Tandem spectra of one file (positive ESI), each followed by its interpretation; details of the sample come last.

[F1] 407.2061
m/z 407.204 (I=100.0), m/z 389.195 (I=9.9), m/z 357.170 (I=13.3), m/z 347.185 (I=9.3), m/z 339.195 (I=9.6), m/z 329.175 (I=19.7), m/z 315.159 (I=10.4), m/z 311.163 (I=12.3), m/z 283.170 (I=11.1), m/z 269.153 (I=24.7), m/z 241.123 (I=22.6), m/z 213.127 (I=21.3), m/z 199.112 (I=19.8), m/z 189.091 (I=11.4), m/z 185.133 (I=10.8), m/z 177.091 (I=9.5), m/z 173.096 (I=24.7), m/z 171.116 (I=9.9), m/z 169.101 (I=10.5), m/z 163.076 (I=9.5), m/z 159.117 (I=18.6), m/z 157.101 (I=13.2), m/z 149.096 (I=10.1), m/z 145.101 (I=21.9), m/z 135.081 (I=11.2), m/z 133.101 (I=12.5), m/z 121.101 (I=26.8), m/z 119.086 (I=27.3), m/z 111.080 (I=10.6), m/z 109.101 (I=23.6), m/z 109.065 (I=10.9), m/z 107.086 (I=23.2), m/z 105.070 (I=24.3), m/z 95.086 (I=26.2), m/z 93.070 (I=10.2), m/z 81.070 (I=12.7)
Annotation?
Ion C22H31O7+, likely [M+H]+ of C22H30O7; structure open. Estimated probability 0.84. It comes off at 9.3 min.

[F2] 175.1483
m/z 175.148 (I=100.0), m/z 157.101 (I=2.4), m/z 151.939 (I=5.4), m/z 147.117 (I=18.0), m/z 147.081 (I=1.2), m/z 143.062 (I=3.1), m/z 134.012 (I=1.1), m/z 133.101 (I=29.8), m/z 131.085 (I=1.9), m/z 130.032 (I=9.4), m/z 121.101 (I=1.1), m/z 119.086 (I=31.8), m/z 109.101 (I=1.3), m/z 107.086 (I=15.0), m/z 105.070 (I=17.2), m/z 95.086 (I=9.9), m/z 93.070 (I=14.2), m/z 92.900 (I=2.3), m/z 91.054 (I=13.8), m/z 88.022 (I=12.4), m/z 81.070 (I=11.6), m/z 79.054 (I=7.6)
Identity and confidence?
Composition C13H19+; not identified further. May be an in-source fragment. Estimated probability 1.00. It comes off at 9.3 min.

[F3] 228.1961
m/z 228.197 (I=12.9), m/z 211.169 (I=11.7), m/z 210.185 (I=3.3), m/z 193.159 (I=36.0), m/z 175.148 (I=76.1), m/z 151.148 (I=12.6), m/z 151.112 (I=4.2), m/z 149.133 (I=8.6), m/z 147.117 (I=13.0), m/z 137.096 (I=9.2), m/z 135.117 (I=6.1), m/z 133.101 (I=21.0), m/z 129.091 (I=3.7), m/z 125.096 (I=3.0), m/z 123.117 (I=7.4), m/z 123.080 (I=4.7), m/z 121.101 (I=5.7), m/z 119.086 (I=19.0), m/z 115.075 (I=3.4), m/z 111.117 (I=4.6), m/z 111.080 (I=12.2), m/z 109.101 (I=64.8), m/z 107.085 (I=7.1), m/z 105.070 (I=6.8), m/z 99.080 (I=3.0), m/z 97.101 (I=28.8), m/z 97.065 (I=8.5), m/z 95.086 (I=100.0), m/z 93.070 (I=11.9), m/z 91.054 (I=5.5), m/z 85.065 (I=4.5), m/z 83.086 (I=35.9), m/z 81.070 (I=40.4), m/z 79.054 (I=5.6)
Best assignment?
Composition C13H26NO2+; not identified further. Class: Fatty Acyls. Estimated probability 1.00. It comes off at 9.4 min.

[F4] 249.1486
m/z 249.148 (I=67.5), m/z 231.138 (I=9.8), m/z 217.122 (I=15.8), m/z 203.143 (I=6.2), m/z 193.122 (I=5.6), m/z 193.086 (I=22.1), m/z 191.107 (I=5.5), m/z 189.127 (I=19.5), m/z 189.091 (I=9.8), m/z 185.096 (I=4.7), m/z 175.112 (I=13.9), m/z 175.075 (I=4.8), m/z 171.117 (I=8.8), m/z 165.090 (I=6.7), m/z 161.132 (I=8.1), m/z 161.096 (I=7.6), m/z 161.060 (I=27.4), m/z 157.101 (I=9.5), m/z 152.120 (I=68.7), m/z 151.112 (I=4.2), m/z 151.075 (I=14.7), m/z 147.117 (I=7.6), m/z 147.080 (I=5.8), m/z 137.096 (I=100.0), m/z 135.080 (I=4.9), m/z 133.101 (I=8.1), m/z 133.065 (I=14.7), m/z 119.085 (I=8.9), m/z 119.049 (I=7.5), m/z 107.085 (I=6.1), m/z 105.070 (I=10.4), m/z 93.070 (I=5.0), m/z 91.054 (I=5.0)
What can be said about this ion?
Composition C15H21O3+; not identified further. Estimated probability 1.00. It comes off at 9.4 min.

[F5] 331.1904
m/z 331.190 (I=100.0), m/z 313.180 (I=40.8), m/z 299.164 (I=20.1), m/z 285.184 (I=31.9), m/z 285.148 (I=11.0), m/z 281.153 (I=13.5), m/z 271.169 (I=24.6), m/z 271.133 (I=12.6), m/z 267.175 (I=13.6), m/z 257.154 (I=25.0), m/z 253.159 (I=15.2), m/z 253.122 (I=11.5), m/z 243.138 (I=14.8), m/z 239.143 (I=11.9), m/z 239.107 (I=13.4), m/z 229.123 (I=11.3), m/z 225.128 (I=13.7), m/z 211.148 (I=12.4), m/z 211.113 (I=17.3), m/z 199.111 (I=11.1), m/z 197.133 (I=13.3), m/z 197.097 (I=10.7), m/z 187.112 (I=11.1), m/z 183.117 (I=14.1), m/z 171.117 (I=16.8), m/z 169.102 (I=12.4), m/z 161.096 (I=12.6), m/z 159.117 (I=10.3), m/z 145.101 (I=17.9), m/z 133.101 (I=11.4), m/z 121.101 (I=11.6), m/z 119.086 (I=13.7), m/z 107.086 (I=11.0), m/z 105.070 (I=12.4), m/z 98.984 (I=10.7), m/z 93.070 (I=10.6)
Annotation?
Composition C20H27O4+; not identified further. Estimated probability 0.99. It comes off at 9.4 min.

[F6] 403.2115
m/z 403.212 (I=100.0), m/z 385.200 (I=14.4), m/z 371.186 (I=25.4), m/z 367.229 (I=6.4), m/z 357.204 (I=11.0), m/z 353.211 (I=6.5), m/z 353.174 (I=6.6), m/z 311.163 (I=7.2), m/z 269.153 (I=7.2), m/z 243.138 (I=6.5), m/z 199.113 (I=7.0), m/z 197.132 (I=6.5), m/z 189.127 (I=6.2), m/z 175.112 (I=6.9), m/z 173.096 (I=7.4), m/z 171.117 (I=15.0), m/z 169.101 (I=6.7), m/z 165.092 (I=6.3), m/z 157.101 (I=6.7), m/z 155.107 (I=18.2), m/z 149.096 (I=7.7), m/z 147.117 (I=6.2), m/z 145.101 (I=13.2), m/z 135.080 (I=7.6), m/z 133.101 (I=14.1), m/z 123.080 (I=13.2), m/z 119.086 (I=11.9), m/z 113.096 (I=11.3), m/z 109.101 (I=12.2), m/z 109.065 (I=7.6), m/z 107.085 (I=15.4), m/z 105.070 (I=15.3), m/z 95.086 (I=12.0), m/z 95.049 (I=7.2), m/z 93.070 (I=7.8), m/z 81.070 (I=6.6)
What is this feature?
Composition C23H31O6+; not identified further. Estimated probability 0.97. It comes off at 9.4 min.

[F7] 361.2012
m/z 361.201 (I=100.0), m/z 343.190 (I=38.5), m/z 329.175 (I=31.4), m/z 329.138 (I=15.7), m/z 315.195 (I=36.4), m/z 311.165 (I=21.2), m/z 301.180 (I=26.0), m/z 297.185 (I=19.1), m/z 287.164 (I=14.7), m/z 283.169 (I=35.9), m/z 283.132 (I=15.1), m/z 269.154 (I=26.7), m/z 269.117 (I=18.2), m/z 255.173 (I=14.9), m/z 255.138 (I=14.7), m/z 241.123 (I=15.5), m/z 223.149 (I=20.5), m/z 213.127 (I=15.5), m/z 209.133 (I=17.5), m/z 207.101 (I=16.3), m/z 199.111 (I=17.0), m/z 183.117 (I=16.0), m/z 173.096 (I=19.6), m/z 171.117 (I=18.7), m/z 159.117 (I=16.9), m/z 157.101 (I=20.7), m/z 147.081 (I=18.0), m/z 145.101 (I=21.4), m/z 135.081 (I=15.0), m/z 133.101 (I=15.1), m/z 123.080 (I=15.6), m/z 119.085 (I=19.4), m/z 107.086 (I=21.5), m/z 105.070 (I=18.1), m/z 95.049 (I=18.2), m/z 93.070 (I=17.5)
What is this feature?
Composition C21H29O5+; not identified further. Estimated probability 1.00. It comes off at 9.4 min.

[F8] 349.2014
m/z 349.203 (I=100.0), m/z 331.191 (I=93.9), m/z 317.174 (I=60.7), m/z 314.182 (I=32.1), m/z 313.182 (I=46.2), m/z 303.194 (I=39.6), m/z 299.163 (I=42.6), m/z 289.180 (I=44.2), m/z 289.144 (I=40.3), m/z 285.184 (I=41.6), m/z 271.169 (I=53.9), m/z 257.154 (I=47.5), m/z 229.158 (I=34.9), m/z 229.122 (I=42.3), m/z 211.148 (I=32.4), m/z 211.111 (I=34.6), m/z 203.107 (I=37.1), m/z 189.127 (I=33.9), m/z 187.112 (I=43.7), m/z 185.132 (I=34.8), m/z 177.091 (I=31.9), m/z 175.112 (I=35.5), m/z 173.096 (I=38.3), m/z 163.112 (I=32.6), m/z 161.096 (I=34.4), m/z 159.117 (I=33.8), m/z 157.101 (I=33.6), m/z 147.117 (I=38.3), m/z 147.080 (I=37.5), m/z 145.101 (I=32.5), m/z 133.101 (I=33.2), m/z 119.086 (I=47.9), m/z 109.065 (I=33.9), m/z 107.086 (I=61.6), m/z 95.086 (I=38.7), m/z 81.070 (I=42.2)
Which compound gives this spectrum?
Composition C20H29O5+; not identified further. Estimated probability 0.99. It comes off at 9.4 min.

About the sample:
Source given for the study: environmental samples
Mass spectrometer: Q Exactive
Material: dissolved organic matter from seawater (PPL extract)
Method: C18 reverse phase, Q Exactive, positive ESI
Extract: solid phase extraction (PPL), methanol
Dataset: Lab ETNP 2017 and 2018
Repository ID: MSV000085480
